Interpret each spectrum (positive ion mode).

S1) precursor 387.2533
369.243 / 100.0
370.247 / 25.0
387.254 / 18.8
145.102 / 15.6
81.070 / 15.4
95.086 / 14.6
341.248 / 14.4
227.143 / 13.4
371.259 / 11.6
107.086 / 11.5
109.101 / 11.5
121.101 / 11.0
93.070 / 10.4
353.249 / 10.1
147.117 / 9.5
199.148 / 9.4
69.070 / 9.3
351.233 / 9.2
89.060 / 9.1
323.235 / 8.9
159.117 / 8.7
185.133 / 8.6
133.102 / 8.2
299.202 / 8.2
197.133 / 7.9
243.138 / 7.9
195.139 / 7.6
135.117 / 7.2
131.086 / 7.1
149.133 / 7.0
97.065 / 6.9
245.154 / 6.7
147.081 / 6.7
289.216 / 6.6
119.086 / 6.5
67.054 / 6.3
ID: Ion formula C24H35O4+; adduct and structure open. Class: Steroids and steroid derivatives. (p = 0.99). Eluted at 262 s.
Annotated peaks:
- 67.054 C5H7+
- 69.070 C5H9+
- 81.070 C6H9+
- 93.070 C7H9+
- 95.086 C7H11+
- 97.065 C6H9O+
- 107.086 C8H11+
- 109.101 C8H13+
- 119.086 C9H11+
- 121.101 C9H13+
- 131.086 C10H11+
- 133.102 C10H13+
- 135.117 C10H15+
- 145.102 C11H13+
- 147.081 C10H11O+
- 147.117 C11H15+
- 149.133 C11H17+
- 159.117 C12H15+
- 185.133 C14H17+
- 195.139 C12H19O2+ (C12H16O2 lost)
- 197.133 C15H17+ (C9H18O4 lost)
- 199.148 C15H19+ (C9H16O4 lost)
- 227.143 C16H19O+ (C8H16O3 lost)
- 243.138 C16H19O2+ (C8H16O2 lost)
- 245.154 C16H21O2+ (C8H14O2 lost)
- 289.216 C19H29O2+ (C5H6O2 lost)
- 299.202 C20H27O2+ (C4H8O2 lost)
- 341.248 C23H33O2+ (CH2O2 lost)
- 351.233 C24H31O2+ (2 H2O lost)
- 369.243 C24H33O3+ (H2O lost)
- 387.254 C24H35O4+ (precursor)

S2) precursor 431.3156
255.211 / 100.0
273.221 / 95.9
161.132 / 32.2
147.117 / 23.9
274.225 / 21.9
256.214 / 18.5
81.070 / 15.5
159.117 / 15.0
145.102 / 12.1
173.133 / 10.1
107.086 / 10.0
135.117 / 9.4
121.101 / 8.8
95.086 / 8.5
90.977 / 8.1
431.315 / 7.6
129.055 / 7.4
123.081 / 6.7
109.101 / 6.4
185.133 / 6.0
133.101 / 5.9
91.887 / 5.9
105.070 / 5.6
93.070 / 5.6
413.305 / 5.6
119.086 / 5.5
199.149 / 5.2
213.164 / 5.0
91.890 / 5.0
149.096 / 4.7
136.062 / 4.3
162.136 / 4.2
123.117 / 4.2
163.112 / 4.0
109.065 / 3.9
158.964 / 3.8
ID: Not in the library, but it fragments like Tigogenin (CC1CCC2(OC1)OC1CC3C4CCC5CC(O)CCC5(C)C4CCC3(C)C1C2C) offset by +13.9793 = +O -H2. Formula C27H42O4, [M+H]+. The scaffold is a hypothesis. Eluted at 257 s.
Annotated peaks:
- 81.070 C6H9+
- 93.070 C7H9+
- 95.086 C7H11+
- 105.070 C8H9+
- 107.086 C8H11+
- 109.065 C7H9O+
- 109.101 C8H13+
- 119.086 C9H11+
- 121.101 C9H13+
- 123.081 C8H11O+
- 123.117 C9H15+
- 133.101 C10H13+
- 135.117 C10H15+
- 145.102 C11H13+
- 147.117 C11H15+
- 149.096 C10H13O+
- 159.117 C12H15+
- 161.132 C12H17+
- 163.112 C11H15O+
- 173.133 C13H17+
- 199.149 C15H19+
- 213.164 C16H21+
- 255.211 C19H27+ (C8H16O4 lost)
- 273.221 C19H29O+ (C8H14O3 lost)
- 431.315 C27H43O4+ (precursor)

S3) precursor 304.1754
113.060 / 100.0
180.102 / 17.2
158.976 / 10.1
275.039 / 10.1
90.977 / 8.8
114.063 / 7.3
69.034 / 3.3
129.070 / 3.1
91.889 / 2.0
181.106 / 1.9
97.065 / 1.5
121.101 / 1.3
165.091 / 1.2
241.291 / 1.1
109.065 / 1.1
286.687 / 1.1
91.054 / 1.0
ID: Likely formula C14H22O6 ([M+NH4]+, ion C14H26NO6+). Class: Carboxylic acids and derivatives. (p = 0.95). Eluted at 262 s.
Chance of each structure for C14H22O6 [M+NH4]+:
- 51% C=C(C)C(=O)OCCOCCOCCOC(=O)C(=C)C
- 3% C=C(C)C(=O)OC(C)OC(C)OC(C)OC(=O)C(=C)C
- 46% not listed
Annotated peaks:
- 113.060 C6H9O2+ (C8H17NO4 lost)

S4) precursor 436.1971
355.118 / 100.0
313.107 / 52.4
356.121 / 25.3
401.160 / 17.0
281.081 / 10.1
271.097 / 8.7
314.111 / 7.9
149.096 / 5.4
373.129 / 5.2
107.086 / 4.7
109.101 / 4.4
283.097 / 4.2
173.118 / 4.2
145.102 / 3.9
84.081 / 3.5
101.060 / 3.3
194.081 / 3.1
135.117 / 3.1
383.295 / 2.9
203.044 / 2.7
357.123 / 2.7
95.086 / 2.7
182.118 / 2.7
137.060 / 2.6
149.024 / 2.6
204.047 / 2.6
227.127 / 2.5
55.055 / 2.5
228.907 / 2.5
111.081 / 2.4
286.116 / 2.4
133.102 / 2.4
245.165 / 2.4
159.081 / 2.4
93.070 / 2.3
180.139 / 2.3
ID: Likely formula C22H26O8 ([M+NH4]+, ion C22H30NO8+). (p = 0.94). Eluted at 241 s.
Chance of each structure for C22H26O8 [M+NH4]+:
- 12% CCOC(=O)CCc1cc(OC)c(O)c(-c2cc(CCC(=O)O)cc(OC)c2O)c1 (in silico)
- 88% not listed
Annotated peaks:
- 107.086 C8H11+
- 109.101 C8H13+
- 149.096 C10H13O+
- 173.118 C9H17O3+
- 271.097 C16H15O4+ (C6H15NO4 lost)
- 355.118 C20H19O6+ (C2H11NO2 lost)
- 373.129 C20H21O7+ (C2H9NO lost)
- 401.160 C22H25O7+ (H2O + NH3 lost)

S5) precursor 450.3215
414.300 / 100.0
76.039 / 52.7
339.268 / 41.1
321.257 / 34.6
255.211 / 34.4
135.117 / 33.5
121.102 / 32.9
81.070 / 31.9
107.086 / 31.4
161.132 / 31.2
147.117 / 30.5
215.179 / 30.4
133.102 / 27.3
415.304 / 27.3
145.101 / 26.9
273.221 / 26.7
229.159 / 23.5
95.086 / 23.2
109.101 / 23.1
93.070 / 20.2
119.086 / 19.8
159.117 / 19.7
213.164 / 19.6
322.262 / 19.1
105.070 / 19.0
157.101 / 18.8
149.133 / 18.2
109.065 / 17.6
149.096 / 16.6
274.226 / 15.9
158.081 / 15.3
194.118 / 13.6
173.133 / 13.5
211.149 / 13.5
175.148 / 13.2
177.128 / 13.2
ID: glycodeoxycholic acid, CC(CCC(=O)NCC(=O)O)C1CCC2C3CCC4CC(O)CCC4(C)C3CC(O)C12C or a close isomer (C26H43NO5, [M+H]+). Class: Steroids and steroid derivatives. (p = 1.00). Eluted at 267 s.
Chance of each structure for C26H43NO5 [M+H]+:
- 42% glycodeoxycholic acid, CC(CCC(=O)NCC(=O)O)C1CCC2C3CCC4CC(O)CCC4(C)C3CC(O)C12C
- 8% Glycoursodeoxycholic acid, CC(CCC(=O)NCC(=O)O)C1CCC2C3C(O)CC4CC(O)CCC4(C)C3CCC12C
- 50% not listed
Annotated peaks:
- 76.039 C2H6NO2+
- 81.070 C6H9+
- 93.070 C7H9+
- 95.086 C7H11+
- 105.070 C8H9+
- 107.086 C8H11+
- 109.065 C7H9O+
- 109.101 C8H13+
- 119.086 C9H11+
- 121.102 C9H13+
- 133.102 C10H13+
- 135.117 C10H15+
- 145.101 C11H13+
- 147.117 C11H15+
- 149.096 C10H13O+
- 149.133 C11H17+
- 157.101 C12H13+
- 158.081 C7H12NO3+
- 159.117 C12H15+
- 161.132 C12H17+
- 173.133 C13H17+
- 175.148 C13H19+
- 177.128 C12H17O+
- 194.118 C11H16NO2+
- 211.149 C16H19+
- 213.164 C16H21+
- 215.179 C16H23+
- 229.159 C16H21O+
- 255.211 C19H27+ (C7H17NO5 lost)
- 273.221 C19H29O+ (C7H15NO4 lost)
- 321.257 C24H33+ (C2H11NO5 lost)
- 339.268 C24H35O+ (C2H9NO4 lost)
- 414.300 C26H40NO3+ (2 H2O lost)

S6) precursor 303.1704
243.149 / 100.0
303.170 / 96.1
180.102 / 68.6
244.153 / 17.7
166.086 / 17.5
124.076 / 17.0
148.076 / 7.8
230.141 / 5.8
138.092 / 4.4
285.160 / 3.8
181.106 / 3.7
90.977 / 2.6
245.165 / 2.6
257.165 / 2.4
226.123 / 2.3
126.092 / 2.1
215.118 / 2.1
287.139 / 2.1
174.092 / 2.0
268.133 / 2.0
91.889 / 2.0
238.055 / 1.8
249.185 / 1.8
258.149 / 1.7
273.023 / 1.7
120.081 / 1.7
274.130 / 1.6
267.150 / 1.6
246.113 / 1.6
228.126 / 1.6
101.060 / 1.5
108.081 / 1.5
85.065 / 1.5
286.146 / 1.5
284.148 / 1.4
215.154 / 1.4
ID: Ion formula C17H23N2O3+; adduct and structure open. Class: Tetrapyrroles and derivatives. (p = 0.97). Eluted at 238 s.
Annotated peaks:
- 124.076 C7H10NO+ (C10H13NO2 lost)
- 138.092 C8H12NO+ (C9H11NO2 lost)
- 148.076 C9H10NO+ (C8H13NO2 lost)
- 166.086 C9H12NO2+ (C8H11NO lost)
- 180.102 C10H14NO2+ (C7H9NO lost)
- 243.149 C15H19N2O+ (C2H4O2 lost)
- 303.170 C17H23N2O3+ (precursor)

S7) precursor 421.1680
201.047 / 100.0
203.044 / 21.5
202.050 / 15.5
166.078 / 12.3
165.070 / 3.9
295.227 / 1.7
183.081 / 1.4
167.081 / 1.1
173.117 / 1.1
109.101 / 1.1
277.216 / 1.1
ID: Likely formula C25H25ClN2O2 ([M+H]+, ion C25H26ClN2O2+). Class: Benzene and substituted derivatives. (p = 0.99). Eluted at 242 s.
Chance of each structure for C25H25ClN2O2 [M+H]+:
- 13% O=C(O)c1ccc(CN2CCN(C(c3ccccc3)c3ccc(Cl)cc3)CC2)cc1
- 5% Clc1ccc(C(c2ccccc2)N2CCN(Cc3ccc4c(c3)OCO4)CC2)cc1 (in silico)
- 82% not listed
Annotated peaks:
- 166.078 C13H10+•
- 201.047 C13H10Cl+

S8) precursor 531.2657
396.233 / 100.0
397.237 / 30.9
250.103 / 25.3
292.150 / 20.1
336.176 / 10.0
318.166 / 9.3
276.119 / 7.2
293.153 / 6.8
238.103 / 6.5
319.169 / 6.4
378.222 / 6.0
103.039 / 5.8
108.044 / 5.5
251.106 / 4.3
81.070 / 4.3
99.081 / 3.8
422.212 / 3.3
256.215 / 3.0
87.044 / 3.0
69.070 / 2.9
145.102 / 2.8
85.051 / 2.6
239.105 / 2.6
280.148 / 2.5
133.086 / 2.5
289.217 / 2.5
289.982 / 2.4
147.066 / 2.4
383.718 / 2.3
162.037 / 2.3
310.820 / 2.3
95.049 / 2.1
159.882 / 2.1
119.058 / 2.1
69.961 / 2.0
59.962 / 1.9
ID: Likely formula C32H35FN2O4 ([M+H]+, ion C32H36FN2O4+). Class: Pyrroles. (p = 0.90). Eluted at 268 s.
Chance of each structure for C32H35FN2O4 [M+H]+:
- 13% CC(O)CC(O)CCn1c(-c2ccc(F)cc2)c(-c2ccccc2)c(C(=O)Nc2ccc(O)cc2)c1C(C)C (in silico)
- 7% CC(O)CC(O)CCn1c(-c2ccc(F)cc2)c(-c2ccccc2)c(C(=O)Nc2ccccc2O)c1C(C)C (in silico)
- 80% not listed
Annotated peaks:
- 81.070 C6H9+
- 103.039 C4H7O3+
- 108.044 C6H6NO+
- 238.103 C16H13FN+
- 250.103 C17H13FN+
- 276.119 C19H15FN+
- 292.150 C20H19FN+
- 318.166 C22H21FN+
- 319.169 C22H23O2+

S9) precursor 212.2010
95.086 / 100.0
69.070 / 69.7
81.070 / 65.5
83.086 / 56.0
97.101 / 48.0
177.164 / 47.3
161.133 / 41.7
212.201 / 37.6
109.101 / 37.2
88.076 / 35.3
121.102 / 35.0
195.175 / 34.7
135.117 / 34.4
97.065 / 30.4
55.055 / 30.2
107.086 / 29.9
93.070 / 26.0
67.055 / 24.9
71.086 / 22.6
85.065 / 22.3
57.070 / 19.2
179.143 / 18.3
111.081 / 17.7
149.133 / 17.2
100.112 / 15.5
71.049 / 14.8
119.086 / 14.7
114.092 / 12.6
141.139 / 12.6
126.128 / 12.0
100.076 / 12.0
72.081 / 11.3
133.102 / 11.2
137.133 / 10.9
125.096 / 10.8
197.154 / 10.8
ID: Ion formula C13H26NO+; adduct and structure open. (p = 1.00). Eluted at 235 s.
Annotated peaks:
- 55.055 C4H7+ (C9H19NO lost)
- 57.070 C4H9+ (C9H17NO lost)
- 67.055 C5H7+ (C8H19NO lost)
- 69.070 C5H9+ (C8H17NO lost)
- 71.049 C4H7O+ (C9H19N lost)
- 71.086 C5H11+ (C8H15NO lost)
- 72.081 C4H10N+ (C9H16O lost)
- 81.070 C6H9+ (C7H17NO lost)
- 83.086 C6H11+ (C7H15NO lost)
- 85.065 C5H9O+ (C8H17N lost)
- 88.076 C4H10NO+ (C9H16 lost)
- 93.070 C7H9+ (C6H17NO lost)
- 95.086 C7H11+ (C6H15NO lost)
- 97.065 C6H9O+ (C7H17N lost)
- 97.101 C7H13+ (C6H13NO lost)
- 100.076 C5H10NO+ (C8H16 lost)
- 100.112 C6H14N+ (C7H12O lost)
- 107.086 C8H11+ (C5H15NO lost)
- 109.101 C8H13+ (C5H13NO lost)
- 111.081 C7H11O+ (C6H15N lost)
- 114.092 C6H12NO+ (C7H14 lost)
- 125.096 C8H13O+ (C5H13N lost)
- 126.128 C8H16N+ (C5H10O lost)
- 135.117 C10H15+ (C3H11NO lost)
- 137.133 C10H17+ (C3H9NO lost)
- 149.133 C11H17+ (C2H9NO lost)
- 177.164 C13H21+ (H2O + NH3 lost)
- 195.175 C13H23O+ (NH3 lost)
- 212.201 C13H26NO+ (precursor)

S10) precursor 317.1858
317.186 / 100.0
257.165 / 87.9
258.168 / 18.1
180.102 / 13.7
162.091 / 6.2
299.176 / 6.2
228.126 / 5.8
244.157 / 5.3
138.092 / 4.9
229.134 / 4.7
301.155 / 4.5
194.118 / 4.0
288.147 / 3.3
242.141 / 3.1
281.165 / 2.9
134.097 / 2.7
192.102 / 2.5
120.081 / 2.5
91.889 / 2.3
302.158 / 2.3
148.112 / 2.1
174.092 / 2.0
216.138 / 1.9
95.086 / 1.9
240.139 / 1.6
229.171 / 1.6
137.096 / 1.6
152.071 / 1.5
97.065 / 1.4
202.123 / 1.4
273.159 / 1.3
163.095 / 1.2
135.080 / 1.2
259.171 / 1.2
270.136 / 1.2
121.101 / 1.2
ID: Likely formula C18H24N2O3 ([M+H]+, ion C18H25N2O3+). Class: Tetrapyrroles and derivatives. (p = 0.97). Eluted at 249 s.
Annotated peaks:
- 138.092 C8H12NO+ (C10H13NO2 lost)
- 162.091 C10H12NO+ (C8H13NO2 lost)
- 180.102 C10H14NO2+ (C8H11NO lost)
- 194.118 C11H16NO2+ (C7H9NO lost)
- 229.134 C14H17N2O+ (C4H8O2 lost)
- 257.165 C16H21N2O+ (C2H4O2 lost)
- 299.176 C18H23N2O2+ (H2O lost)
- 301.155 C17H21N2O3+ (CH4 lost)
- 317.186 C18H25N2O3+ (precursor)

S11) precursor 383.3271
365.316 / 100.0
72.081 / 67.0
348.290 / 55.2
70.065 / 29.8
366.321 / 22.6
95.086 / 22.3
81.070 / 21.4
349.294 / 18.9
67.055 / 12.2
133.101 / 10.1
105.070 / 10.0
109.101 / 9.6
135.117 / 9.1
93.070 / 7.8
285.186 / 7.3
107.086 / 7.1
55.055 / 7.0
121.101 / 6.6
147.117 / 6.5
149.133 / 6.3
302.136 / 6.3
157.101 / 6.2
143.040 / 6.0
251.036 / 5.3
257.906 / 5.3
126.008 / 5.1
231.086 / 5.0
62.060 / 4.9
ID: Likely formula C22H42N2O3 ([M+H]+, ion C22H43N2O3+). (p = 0.95). Eluted at 236 s.
Annotated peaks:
- 55.055 C4H7+
- 62.060 C2H8NO+
- 67.055 C5H7+
- 70.065 C4H8N+
- 72.081 C4H10N+
- 81.070 C6H9+
- 93.070 C7H9+
- 95.086 C7H11+
- 105.070 C8H9+
- 107.086 C8H11+
- 109.101 C8H13+
- 121.101 C9H13+
- 133.101 C10H13+
- 135.117 C10H15+
- 147.117 C11H15+
- 149.133 C11H17+
- 157.101 C12H13+
- 348.290 C22H38NO2+ (H2O + NH3 lost)
- 365.316 C22H41N2O2+ (H2O lost)

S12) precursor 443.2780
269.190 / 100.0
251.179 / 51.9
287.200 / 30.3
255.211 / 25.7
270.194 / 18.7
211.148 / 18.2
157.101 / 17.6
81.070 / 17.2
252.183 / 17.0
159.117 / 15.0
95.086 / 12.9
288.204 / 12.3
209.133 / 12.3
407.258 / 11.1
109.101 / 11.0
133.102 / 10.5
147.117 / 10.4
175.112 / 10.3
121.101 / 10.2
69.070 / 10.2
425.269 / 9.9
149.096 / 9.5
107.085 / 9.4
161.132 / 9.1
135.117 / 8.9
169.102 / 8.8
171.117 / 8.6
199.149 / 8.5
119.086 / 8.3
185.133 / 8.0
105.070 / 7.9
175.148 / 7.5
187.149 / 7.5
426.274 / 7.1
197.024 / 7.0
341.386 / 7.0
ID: Ion formula C27H39O5+; adduct and structure open. (p = 1.00). Eluted at 268 s.
Annotated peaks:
- 69.070 C5H9+
- 81.070 C6H9+
- 95.086 C7H11+
- 105.070 C8H9+
- 107.085 C8H11+
- 109.101 C8H13+
- 119.086 C9H11+
- 121.101 C9H13+
- 133.102 C10H13+
- 135.117 C10H15+
- 147.117 C11H15+
- 149.096 C10H13O+
- 157.101 C12H13+
- 159.117 C12H15+
- 161.132 C12H17+
- 169.102 C13H13+
- 171.117 C13H15+
- 175.112 C12H15O+
- 175.148 C13H19+
- 185.133 C14H17+
- 187.149 C14H19+
- 199.149 C15H19+
- 209.133 C16H17+
- 211.148 C16H19+
- 251.179 C19H23+ (C8H16O5 lost)
- 255.211 C19H27+ (C8H12O5 lost)
- 269.190 C19H25O+ (C8H14O4 lost)
- 287.200 C19H27O2+ (C8H12O3 lost)
- 407.258 C27H35O3+ (2 H2O lost)
- 425.269 C27H37O4+ (H2O lost)

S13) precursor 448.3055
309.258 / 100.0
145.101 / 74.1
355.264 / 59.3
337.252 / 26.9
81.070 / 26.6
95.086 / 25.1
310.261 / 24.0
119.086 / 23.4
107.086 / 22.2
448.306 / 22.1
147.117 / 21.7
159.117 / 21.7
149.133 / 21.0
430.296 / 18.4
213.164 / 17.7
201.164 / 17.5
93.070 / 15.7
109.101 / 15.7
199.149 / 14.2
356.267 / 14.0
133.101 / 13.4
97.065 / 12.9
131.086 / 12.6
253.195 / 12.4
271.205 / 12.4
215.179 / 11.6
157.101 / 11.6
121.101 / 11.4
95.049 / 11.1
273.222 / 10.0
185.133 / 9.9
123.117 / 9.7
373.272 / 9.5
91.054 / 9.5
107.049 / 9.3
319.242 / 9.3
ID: Ion formula C26H42NO5+; adduct and structure open. Class: Steroids and steroid derivatives. (p = 1.00). Eluted at 251 s.
Annotated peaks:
- 81.070 C6H9+
- 91.054 C7H7+
- 93.070 C7H9+
- 95.049 C6H7O+
- 95.086 C7H11+
- 97.065 C6H9O+
- 107.049 C7H7O+
- 107.086 C8H11+
- 109.101 C8H13+
- 119.086 C9H11+
- 121.101 C9H13+
- 123.117 C9H15+
- 131.086 C10H11+
- 133.101 C10H13+
- 145.101 C11H13+
- 147.117 C11H15+
- 149.133 C11H17+
- 157.101 C12H13+
- 159.117 C12H15+
- 185.133 C14H17+
- 199.149 C15H19+
- 201.164 C15H21+
- 213.164 C16H21+
- 215.179 C16H23+
- 253.195 C19H25+ (C7H17NO5 lost)
- 271.205 C19H27O+ (C7H15NO4 lost)
- 273.222 C19H29O+ (C7H13NO4 lost)
- 309.258 C23H33+ (C3H9NO5 lost)
- 319.242 C24H31+ (C2H11NO5 lost)
- 337.252 C24H33O+ (C2H9NO4 lost)
- 355.264 C24H35O2+ (C2H7NO3 lost)
- 430.296 C26H40NO4+ (H2O lost)
- 448.306 C26H42NO5+ (precursor)

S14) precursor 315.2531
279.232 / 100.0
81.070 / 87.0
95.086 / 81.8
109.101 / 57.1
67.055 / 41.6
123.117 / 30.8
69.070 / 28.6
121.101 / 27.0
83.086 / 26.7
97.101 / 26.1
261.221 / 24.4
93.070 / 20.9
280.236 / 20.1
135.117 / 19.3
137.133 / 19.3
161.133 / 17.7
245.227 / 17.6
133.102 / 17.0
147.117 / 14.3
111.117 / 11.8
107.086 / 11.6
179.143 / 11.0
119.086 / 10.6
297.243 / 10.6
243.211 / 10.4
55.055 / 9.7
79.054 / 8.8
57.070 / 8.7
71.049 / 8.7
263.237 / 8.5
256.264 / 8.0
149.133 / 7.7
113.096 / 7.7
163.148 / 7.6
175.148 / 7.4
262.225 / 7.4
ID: Likely formula C18H34O4 ([M+H]+, ion C18H35O4+). (p = 0.79). Eluted at 277 s.
Chance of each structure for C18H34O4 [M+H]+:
- 10% 18-hydroxy-(9,10)-epoxy-octadecanoate, O=C(O)CCCCCCCC1OC1CCCCCCCCO
- 90% not listed
Annotated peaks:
- 55.055 C4H7+
- 57.070 C4H9+
- 67.055 C5H7+
- 69.070 C5H9+
- 71.049 C4H7O+
- 79.054 C6H7+
- 81.070 C6H9+
- 83.086 C6H11+
- 93.070 C7H9+
- 95.086 C7H11+
- 97.101 C7H13+
- 107.086 C8H11+
- 109.101 C8H13+
- 111.117 C8H15+
- 113.096 C7H13O+
- 119.086 C9H11+ (C9H24O4 lost)
- 121.101 C9H13+ (C9H22O4 lost)
- 123.117 C9H15+ (C9H20O4 lost)
- 133.102 C10H13+ (C8H22O4 lost)
- 135.117 C10H15+ (C8H20O4 lost)
- 137.133 C10H17+ (C8H18O4 lost)
- 147.117 C11H15+ (C7H20O4 lost)
- 149.133 C11H17+ (C7H18O4 lost)
- 161.133 C12H17+ (C6H18O4 lost)
- 163.148 C12H19+ (C6H16O4 lost)
- 243.211 C18H27+ (H8O4 lost)
- 261.221 C18H29O+ (3 H2O lost)
- 279.232 C18H31O2+ (2 H2O lost)
- 297.243 C18H33O3+ (H2O lost)

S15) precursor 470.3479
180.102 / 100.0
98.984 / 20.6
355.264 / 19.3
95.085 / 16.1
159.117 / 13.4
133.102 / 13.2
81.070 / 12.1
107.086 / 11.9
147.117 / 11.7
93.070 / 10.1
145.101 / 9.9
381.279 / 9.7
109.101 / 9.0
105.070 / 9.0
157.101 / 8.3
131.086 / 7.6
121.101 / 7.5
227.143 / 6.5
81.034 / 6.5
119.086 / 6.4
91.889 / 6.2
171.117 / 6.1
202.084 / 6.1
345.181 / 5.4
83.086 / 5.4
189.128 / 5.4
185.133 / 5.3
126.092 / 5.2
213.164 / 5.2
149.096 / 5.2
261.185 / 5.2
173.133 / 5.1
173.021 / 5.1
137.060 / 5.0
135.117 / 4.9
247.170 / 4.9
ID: Ion formula C26H48NO6+; adduct and structure open. (p = 0.90). Eluted at 240 s.
Annotated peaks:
- 81.034 C5H5O+
- 81.070 C6H9+
- 83.086 C6H11+
- 93.070 C7H9+
- 95.085 C7H11+
- 105.070 C8H9+
- 107.086 C8H11+
- 109.101 C8H13+
- 119.086 C9H11+
- 121.101 C9H13+
- 131.086 C10H11+
- 133.102 C10H13+
- 135.117 C10H15+
- 137.060 C8H9O2+
- 145.101 C11H13+
- 147.117 C11H15+
- 149.096 C10H13O+
- 157.101 C12H13+
- 159.117 C12H15+
- 171.117 C13H15+
- 173.133 C13H17+
- 180.102 C10H14NO2+
- 185.133 C14H17+
- 189.128 C13H17O+
- 213.164 C16H21+
- 227.143 C16H19O+
- 247.170 C16H23O2+
- 355.264 C24H35O2+ (C2H13NO4 lost)
- 381.279 C26H37O2+ (H11NO4 lost)

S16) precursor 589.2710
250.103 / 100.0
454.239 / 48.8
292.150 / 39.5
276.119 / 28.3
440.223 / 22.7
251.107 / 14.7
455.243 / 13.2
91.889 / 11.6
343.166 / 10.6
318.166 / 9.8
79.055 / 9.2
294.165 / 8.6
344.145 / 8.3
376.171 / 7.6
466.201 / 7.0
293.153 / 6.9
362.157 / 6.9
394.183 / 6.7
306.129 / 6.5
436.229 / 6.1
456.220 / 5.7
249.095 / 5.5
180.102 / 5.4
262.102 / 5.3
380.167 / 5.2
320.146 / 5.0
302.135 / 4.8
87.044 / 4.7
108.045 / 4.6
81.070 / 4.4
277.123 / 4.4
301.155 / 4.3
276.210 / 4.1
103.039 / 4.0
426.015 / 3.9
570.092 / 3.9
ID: Likely formula C34H37FN2O6 ([M+H]+, ion C34H38FN2O6+). Class: Pyrroles. (p = 0.96). Eluted at 269 s.
Chance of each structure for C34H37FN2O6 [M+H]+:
- 6% COC(=O)CC(O)CC(O)CCn1c(-c2ccc(F)cc2)c(-c2ccccc2)c(C(=O)Nc2ccc(O)cc2)c1C(C)C (in silico)
- 6% COC(=O)CC(O)CC(O)CCn1c(-c2ccc(F)cc2)c(-c2ccccc2)c(C(=O)Nc2ccccc2O)c1C(C)C (in silico)
- 88% not listed
Annotated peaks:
- 81.070 C6H9+
- 87.044 C4H7O2+
- 250.103 C17H13FN+
- 262.102 C18H13FN+
- 276.119 C19H15FN+
- 292.150 C20H19FN+
- 294.165 C20H21FN+
- 301.155 C17H21N2O3+
- 302.135 C21H17FN+
- 318.166 C22H21FN+
- 320.146 C21H19FNO+
- 344.145 C23H19FNO+
- 362.157 C23H21FNO2+
- 380.167 C23H23FNO3+
- 394.183 C24H25FNO3+ (C10H13NO3 lost)
- 456.220 C26H31FNO5+ (C8H7NO lost)
- 466.201 C30H28NO4+ (C4H10FNO2 lost)

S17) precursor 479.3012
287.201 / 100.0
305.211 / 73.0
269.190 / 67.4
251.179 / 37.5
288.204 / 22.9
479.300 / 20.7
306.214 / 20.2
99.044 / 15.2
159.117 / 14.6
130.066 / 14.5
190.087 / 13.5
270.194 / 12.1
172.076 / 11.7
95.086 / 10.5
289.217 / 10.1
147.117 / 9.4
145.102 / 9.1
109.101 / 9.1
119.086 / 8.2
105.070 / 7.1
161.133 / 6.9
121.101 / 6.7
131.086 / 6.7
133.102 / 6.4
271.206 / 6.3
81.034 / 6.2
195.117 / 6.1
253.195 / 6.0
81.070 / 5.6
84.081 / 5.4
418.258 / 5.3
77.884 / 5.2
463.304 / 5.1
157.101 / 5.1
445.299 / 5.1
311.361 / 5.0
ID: Likely formula C27H42O7 ([M+H]+, ion C27H43O7+). (p = 0.95). Eluted at 244 s.
Annotated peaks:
- 81.034 C5H5O+
- 81.070 C6H9+
- 95.086 C7H11+
- 99.044 C5H7O2+
- 105.070 C8H9+
- 109.101 C8H13+
- 119.086 C9H11+
- 121.101 C9H13+
- 131.086 C10H11+
- 133.102 C10H13+
- 145.102 C11H13+
- 147.117 C11H15+
- 157.101 C12H13+
- 159.117 C12H15+
- 161.133 C12H17+
- 195.117 C15H15+
- 251.179 C19H23+
- 253.195 C19H25+
- 269.190 C19H25O+
- 271.206 C19H27O+
- 287.201 C19H27O2+ (C8H16O5 lost)
- 289.217 C19H29O2+ (C8H14O5 lost)
- 305.211 C19H29O3+ (C8H14O4 lost)
- 479.300 C27H43O7+ (precursor)

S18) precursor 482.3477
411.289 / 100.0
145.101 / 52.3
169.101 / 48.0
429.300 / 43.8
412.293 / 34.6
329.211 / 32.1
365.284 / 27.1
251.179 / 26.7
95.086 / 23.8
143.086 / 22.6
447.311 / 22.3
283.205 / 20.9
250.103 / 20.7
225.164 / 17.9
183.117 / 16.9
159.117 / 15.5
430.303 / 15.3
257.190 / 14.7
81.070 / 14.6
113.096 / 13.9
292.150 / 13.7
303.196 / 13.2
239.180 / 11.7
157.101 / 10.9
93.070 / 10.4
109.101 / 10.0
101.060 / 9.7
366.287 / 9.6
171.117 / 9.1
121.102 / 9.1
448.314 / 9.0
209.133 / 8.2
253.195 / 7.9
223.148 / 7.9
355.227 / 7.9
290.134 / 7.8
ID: Likely formula C27H44O6 ([M+NH4]+, ion C27H48NO6+). Class: Steroids and steroid derivatives. (p = 0.93). Eluted at 256 s.
Chance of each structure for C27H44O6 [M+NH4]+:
- 15% Ecdysone, CC(C(O)CCC(C)(C)O)C1CCC2(O)C3=CC(=O)C4CC(O)C(O)CC4(C)C3CCC12C
- 8% Ponasterone A, CC(C)CCC(O)C(C)(O)C1CCC2(O)C3=CC(=O)C4CC(O)C(O)CC4(C)C3CCC12C
- 3% CC(=CCCC(C)C1CCC2C3C(O)CC4CC(O)CC(O)C4(C)C3CC(O)C12C)C(=O)O
- 74% not listed
Annotated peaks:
- 81.070 C6H9+
- 93.070 C7H9+
- 95.086 C7H11+
- 101.060 C5H9O2+
- 109.101 C8H13+
- 113.096 C7H13O+
- 121.102 C9H13+
- 143.086 C11H11+
- 145.101 C11H13+
- 157.101 C12H13+
- 159.117 C12H15+
- 169.101 C13H13+
- 171.117 C13H15+
- 183.117 C14H15+
- 209.133 C16H17+
- 223.148 C17H19+
- 225.164 C17H21+
- 239.180 C18H23+
- 251.179 C19H23+
- 253.195 C19H25+
- 257.190 C18H25O+
- 365.284 C26H37O+ (CH11NO5 lost)
- 411.289 C27H39O3+ (H9NO3 lost)
- 429.300 C27H41O4+ (2 H2O + NH3 lost)
- 447.311 C27H43O5+ (H2O + NH3 lost)

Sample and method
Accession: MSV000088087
